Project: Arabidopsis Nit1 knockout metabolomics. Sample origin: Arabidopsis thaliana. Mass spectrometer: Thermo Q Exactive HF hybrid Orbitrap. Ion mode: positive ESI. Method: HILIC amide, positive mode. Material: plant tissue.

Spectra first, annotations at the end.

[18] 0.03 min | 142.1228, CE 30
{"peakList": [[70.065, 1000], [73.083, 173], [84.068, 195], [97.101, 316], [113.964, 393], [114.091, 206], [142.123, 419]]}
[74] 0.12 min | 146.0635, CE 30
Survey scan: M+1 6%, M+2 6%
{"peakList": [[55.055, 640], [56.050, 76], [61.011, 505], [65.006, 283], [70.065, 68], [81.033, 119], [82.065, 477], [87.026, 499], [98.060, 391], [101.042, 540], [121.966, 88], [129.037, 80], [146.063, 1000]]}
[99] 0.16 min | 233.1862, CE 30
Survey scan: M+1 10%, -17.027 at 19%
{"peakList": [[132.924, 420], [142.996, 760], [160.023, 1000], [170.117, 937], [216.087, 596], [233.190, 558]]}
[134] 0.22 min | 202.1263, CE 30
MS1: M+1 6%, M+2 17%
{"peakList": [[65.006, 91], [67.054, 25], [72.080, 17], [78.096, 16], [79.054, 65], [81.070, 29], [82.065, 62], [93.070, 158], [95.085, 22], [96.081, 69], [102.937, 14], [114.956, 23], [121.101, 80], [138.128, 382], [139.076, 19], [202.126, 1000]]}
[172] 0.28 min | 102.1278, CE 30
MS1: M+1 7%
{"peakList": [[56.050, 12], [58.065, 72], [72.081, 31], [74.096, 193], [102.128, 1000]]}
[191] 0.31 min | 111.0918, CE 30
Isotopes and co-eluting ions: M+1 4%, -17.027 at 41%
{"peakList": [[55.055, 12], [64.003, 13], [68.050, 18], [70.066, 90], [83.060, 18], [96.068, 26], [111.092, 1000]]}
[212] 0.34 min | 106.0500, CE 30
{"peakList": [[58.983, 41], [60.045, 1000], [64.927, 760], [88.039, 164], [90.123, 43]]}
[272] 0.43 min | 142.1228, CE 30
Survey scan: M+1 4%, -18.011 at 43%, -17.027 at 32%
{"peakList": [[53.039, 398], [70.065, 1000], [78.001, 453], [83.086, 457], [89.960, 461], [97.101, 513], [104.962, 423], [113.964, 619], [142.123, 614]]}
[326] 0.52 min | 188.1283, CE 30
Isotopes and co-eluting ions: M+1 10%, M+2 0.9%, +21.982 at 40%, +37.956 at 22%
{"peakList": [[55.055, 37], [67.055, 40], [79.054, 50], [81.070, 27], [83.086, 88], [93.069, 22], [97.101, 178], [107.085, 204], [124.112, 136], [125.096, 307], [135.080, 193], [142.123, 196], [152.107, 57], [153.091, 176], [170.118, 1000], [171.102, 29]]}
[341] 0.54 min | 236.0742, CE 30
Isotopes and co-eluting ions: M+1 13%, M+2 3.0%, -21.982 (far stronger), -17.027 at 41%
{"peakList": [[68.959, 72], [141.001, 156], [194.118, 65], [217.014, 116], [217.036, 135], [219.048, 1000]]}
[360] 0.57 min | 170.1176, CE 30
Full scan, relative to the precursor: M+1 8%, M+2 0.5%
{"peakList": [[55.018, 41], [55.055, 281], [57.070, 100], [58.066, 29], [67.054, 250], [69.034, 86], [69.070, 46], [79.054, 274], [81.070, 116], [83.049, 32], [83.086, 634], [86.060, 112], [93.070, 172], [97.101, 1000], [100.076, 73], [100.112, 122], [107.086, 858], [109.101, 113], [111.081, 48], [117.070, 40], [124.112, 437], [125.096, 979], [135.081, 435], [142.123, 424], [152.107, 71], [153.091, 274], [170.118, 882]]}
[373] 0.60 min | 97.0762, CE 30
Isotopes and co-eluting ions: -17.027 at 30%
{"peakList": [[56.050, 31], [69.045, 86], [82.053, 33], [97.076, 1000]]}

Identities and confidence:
18 (142.1228): Composition C8H16NO+; not identified further. Possibly formed in the source.
Assigned peaks: m/z 142.123 C8H16NO+ (precursor) | m/z 114.091 C6H12NO+ (C2H4 lost) | m/z 97.101 C7H13+ (CH3NO lost) | m/z 70.065 C4H8N+ (C4H8O lost)
74 (146.0635): Composition C6H12NOS+; not identified further. Likely class: Sulfoxides.
Assigned peaks: m/z 146.063 C6H12NOS+ (precursor) | m/z 129.037 C6H9OS+ (NH3 lost) | m/z 101.042 C5H9S+ (CH3NO lost) | m/z 98.060 C5H8NO+ (CH4S lost) | m/z 87.026 C4H7S+ (C2H5NO lost) | m/z 82.065 C5H8N+ (CH4OS lost) | m/z 81.033 C5H5O+ (CH7NS lost) | m/z 70.065 C4H8N+ (C2H4OS lost) | m/z 65.006 CH5OS+ (C5H7N lost) | m/z 61.011 C2H5S+ (C4H7NO lost) | m/z 56.050 C3H6N+ (C3H6OS lost) | m/z 55.055 C4H7+ (C2H5NOS lost)
99 (233.1862): No confident match or formula.
134 (202.1263): Putatively 9-methanesulfinylnonanenitrile (C10H19NOS, [M+H]+): CS(=O)CCCCCCCCC#N. (Sulfoxides).
Assigned peaks: m/z 202.126 C10H20NOS+ (precursor) | m/z 138.128 C9H16N+ (piece *CCCCCCCCC#N) | m/z 121.101 C9H13+ (CH7NOS lost) | m/z 96.081 C6H10N+ (piece *CCCCCC#N) | m/z 95.085 C7H11+ (C3H9NOS lost) | m/z 93.070 C7H9+ (C3H11NOS lost) | m/z 82.065 C5H8N+ (piece *CCCCC#N) | m/z 81.070 C6H9+ (C4H11NOS lost) | m/z 79.054 C6H7+ (C4H13NOS lost)
172 (102.1278): Ion C6H16N+, likely [M+H]+ of C6H15N; structure open. Likely class: Organonitrogen compounds.
Ranked candidates for C6H15N [M+H]+: 0.45 Triethylamine, CCN(CC)CC | 0.55 none of these
Assigned peaks: m/z 102.128 C6H16N+ (precursor) | m/z 74.096 C4H12N+ (C2H4 lost) | m/z 72.081 C4H10N+ (C2H6 lost) | m/z 58.065 C3H8N+ (C3H8 lost)
191 (111.0918): Composition C6H11N2+; not identified further.
Assigned peaks: m/z 111.092 C6H11N2+ (precursor) | m/z 83.060 C4H7N2+ (C2H4 lost) | m/z 70.066 C4H8N+ (C2H3N lost) | m/z 68.050 C4H6N+ (C2H5N lost) | m/z 55.055 C4H7+ (C2H4N2 lost)
212 (106.0500): Ion C3H8NO3+, likely [M+H]+ of C3H7NO3; structure open. Likely class: Carboxylic acids and derivatives.
Ranked candidates for C3H7NO3 [M+H]+: 0.40 SERINE, NC(CO)C(=O)O | 0.60 none of these
Assigned peaks: m/z 88.039 C3H6NO2+ (H2O lost) | m/z 60.045 C2H6NO+ (CH2O2 lost)
272 (142.1228): Composition C8H16NO+; not identified further.
Assigned peaks: m/z 142.123 C8H16NO+ (precursor) | m/z 97.101 C7H13+ (CH3NO lost) | m/z 83.086 C6H11+ (C2H5NO lost) | m/z 70.065 C4H8N+ (C4H8O lost) | m/z 53.039 C4H5+ (C4H11NO lost)
326 (188.1283): Ion C9H18NO3+, likely [M+H]+ of C9H17NO3; structure open. Likely class: Fatty Acyls.
Ranked candidates for C9H17NO3 [M+H]+: 0.35 9-amino-9-oxononanoic acid, NC(=O)CCCCCCCC(=O)O | 0.07 8-amino-7-oxononanoic acid, CC(N)C(=O)CCCCCC(=O)O | 0.05 8-amino-2-methyl-8-oxooctanoic acid, CC(CCCCCC(N)=O)C(=O)O | 0.53 none of these
Assigned peaks: m/z 170.118 C9H16NO2+ (H2O lost) | m/z 153.091 C9H13O2+ (H2O + NH3 lost) | m/z 152.107 C9H14NO+ (2 H2O lost) | m/z 142.123 C8H16NO+ (CH2O2 lost) | m/z 135.080 C9H11O+ (2 H2O + NH3 lost) | m/z 125.096 C8H13O+ (CH5NO2 lost) | m/z 124.112 C8H14N+ (CH2O2 + H2O lost) | m/z 107.085 C8H11+ (CH7NO3 lost) | m/z 97.101 C7H13+ (C2H5NO3 lost) | m/z 83.086 C6H11+ (C3H7NO3 lost) | m/z 79.054 C6H7+ (C3H11NO3 lost) | m/z 67.055 C5H7+ (C4H11NO3 lost)
341 (236.0742): Composition C12H14NO2S+; not identified further.
Assigned peaks: m/z 219.048 C12H11O2S+ (NH3 lost) | m/z 141.001 C6H5O2S+ (C6H9N lost)
360 (170.1176): Composition C9H16NO2+; not identified further.
Assigned peaks: m/z 170.118 C9H16NO2+ (precursor) | m/z 153.091 C9H13O2+ (NH3 lost) | m/z 152.107 C9H14NO+ (H2O lost) | m/z 142.123 C8H16NO+ (CO lost) | m/z 135.081 C9H11O+ (H2O + NH3 lost) | m/z 125.096 C8H13O+ (CH3NO lost) | m/z 124.112 C8H14N+ (CH2O2 lost) | m/z 117.070 C9H9+ (2 H2O + NH3 lost) | m/z 111.081 C7H11O+ (C2H5NO lost) | m/z 109.101 C8H13+ (CH3NO2 lost) | m/z 107.086 C8H11+ (CH5NO2 lost) | m/z 100.112 C6H14N+ (C3H2O2 lost) | m/z 100.076 C5H10NO+ (C4H6O lost) | m/z 97.101 C7H13+ (C2H3NO2 lost) | m/z 93.070 C7H9+ (C2H7NO2 lost) | m/z 86.060 C4H8NO+ (C5H8O lost) | m/z 83.086 C6H11+ (C3H5NO2 lost) | m/z 81.070 C6H9+ (C3H7NO2 lost) | m/z 79.054 C6H7+ (C3H9NO2 lost) | m/z 69.070 C5H9+ (C4H7NO2 lost) | m/z 69.034 C4H5O+ (C5H11NO lost) | m/z 67.054 C5H7+ (C4H9NO2 lost) | m/z 57.070 C4H9+ (C5H7NO2 lost) | m/z 55.055 C4H7+ (C5H9NO2 lost) | m/z 55.018 C3H3O+ (C6H13NO lost)
373 (97.0762): Composition C5H9N2+; not identified further.
Assigned peaks: m/z 97.076 C5H9N2+ (precursor) | m/z 69.045 C3H5N2+ (C2H4 lost) | m/z 56.050 C3H6N+ (C2H3N lost)
